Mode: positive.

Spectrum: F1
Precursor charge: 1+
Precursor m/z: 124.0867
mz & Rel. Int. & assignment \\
124.088 & 100 & precursor \\
111.944 & 5 &  \\
96.045 & 14 &  \\
95.061 & 13 & C5H7N2+ (loss of CH3N) \\
83.061 & 26 & C4H7N2+ (loss of C2H3N) \\
80.050 & 11 & C5H6N+ (loss of CH4N2) \\
78.993 & 5 &  \\
77.091 & 11 &  \\
70.087 & 5 &  \\
56.050 & 11 & C3H6N+ (loss of C3H4N2) \\
END
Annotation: The ion is C6H10N3+. May be an in-source fragment. Eluted at 16.2 min. CE 53.

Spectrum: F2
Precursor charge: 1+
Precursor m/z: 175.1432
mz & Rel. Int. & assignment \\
158.093 & 3 &  \\
130.098 & 5 &  \\
116.071 & 10 & C5H10NO2+ (loss of C3H9N) \\
84.081 & 12 & C5H10N+ (loss of C3H9NO2) \\
70.065 & 100 & C4H8N+ \\
60.056 & 17 &  \\
END
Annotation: The ion is C8H19N2O2+. Likely class: Carboxylic acids and derivatives. Eluted at 16.4 min. CE 53.

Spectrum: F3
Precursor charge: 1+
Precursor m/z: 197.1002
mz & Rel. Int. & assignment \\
179.092 & 100 & C6H12N4NaO+ (loss of H2O) \\
138.053 & 50 & C5H9NNaO2+ (loss of CH5N3) \\
137.069 & 49 & C5H10N2NaO+ (loss of CH4N2O) \\
110.071 & 70 & C5H8N3+ (loss of CH6NNaO2) \\
93.046 & 36 & C5H5N2+ \\
72.937 & 94 &  \\
60.081 & 32 & C3H10N+ \\
END
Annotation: Likely formula C6H14N4O2 ([M+Na]+, ion C6H14N4NaO2+). Likely class: Carboxylic acids and derivatives. Eluted at 16.4 min. CE 53.
Structure candidates for C6H14N4O2 [M+Na]+, most likely first: Arginine, NC(N)=NCCCC(N)C(=O)O: 37%; other: 63%

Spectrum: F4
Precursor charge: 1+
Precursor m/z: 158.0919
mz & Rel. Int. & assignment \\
158.093 & 44 & precursor \\
116.071 & 7 & C5H10NO2+ (loss of CH2N2) \\
112.087 & 25 & C5H10N3+ (loss of CH2O2) \\
70.065 & 100 & C4H8N+ (loss of C2H4N2O2) \\
68.050 & 3 &  \\
END
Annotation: Likely formula C6H11N3O2 ([M+H]+, ion C6H12N3O2+). Likely class: Carboxylic acids and derivatives. Eluted at 16.4 min. CE 53.
Structure candidates for C6H11N3O2 [M+H]+, most likely first: 2-amino-5-(cyanoamino)pentanoic acid, N#CNCCCC(N)C(=O)O: 30%; NC1=NCCCC(C(=O)O)N1: 23%; 2-amino-2-(propyliminomethylimino)acetic acid, CCCN=CN=C(N)C(=O)O: 4%; other: 43%

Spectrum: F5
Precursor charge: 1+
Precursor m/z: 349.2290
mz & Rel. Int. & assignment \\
260.252 & 8 &  \\
175.120 & 30 & C6H15N4O2+ \\
113.030 & 8 &  \\
91.989 & 7 &  \\
91.949 & 9 &  \\
82.946 & 7 &  \\
70.065 & 100 & C4H8N+ \\
62.011 & 6 &  \\
60.056 & 17 &  \\
END
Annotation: The ion is C12H29N8O4+. Likely class: Carboxylic acids and derivatives. Eluted at 16.4 min. CE 53.
Structure candidates for C6H14N4O2 [2M+H]+, most likely first: Arginine, NC(N)=NCCCC(N)C(=O)O: 30%; other: 70%

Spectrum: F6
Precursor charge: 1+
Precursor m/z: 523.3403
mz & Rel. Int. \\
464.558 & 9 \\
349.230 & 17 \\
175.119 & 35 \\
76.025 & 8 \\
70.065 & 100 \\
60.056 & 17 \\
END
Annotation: No confident match or formula. Eluted at 16.5 min. CE 53.

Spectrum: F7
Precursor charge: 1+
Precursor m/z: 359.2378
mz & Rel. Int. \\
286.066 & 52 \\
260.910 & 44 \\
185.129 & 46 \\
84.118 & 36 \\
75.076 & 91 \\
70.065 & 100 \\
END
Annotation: Unassigned. Eluted at 16.5 min. CE 53.

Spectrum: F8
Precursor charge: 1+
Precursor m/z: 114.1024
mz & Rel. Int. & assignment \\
114.103 & 100 & precursor \\
97.076 & 30 & C5H9N2+ (loss of NH3) \\
72.081 & 47 & C4H10N+ (loss of CH2N2) \\
68.050 & 11 & C4H6N+ (loss of CH6N2) \\
55.055 & 12 & C4H7+ (loss of CH5N3) \\
55.030 & 15 & C2H3N2+ (loss of C3H9N) \\
END
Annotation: Likely formula C5H11N3 ([M+H]+, ion C5H12N3+). Eluted at 16.5 min. CE 53.
Structure candidates for C5H11N3 [M+H]+, most likely first: 2-but-3-enylguanidine, C=CCCN=C(N)N: 5%; pyrrolidine-1-carboximidamide, N=C(N)N1CCCC1: 5%; 4,5,6,7-tetrahydro-1H-1,3-diazepin-2-amine, NC1=NCCCCN1: 3%; other: 87%

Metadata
Species: Rattus norvegicus
Acquired on: Thermo Q Exactive Orbitrap
This injection: health: control (group housed); material: serum; time: 3 weeks treatment; treatment: vehicle (saline); chromatography: HILIC; SeQuant ZIC-HILIC (150 x 2.1mm,5um); group: Control
Title: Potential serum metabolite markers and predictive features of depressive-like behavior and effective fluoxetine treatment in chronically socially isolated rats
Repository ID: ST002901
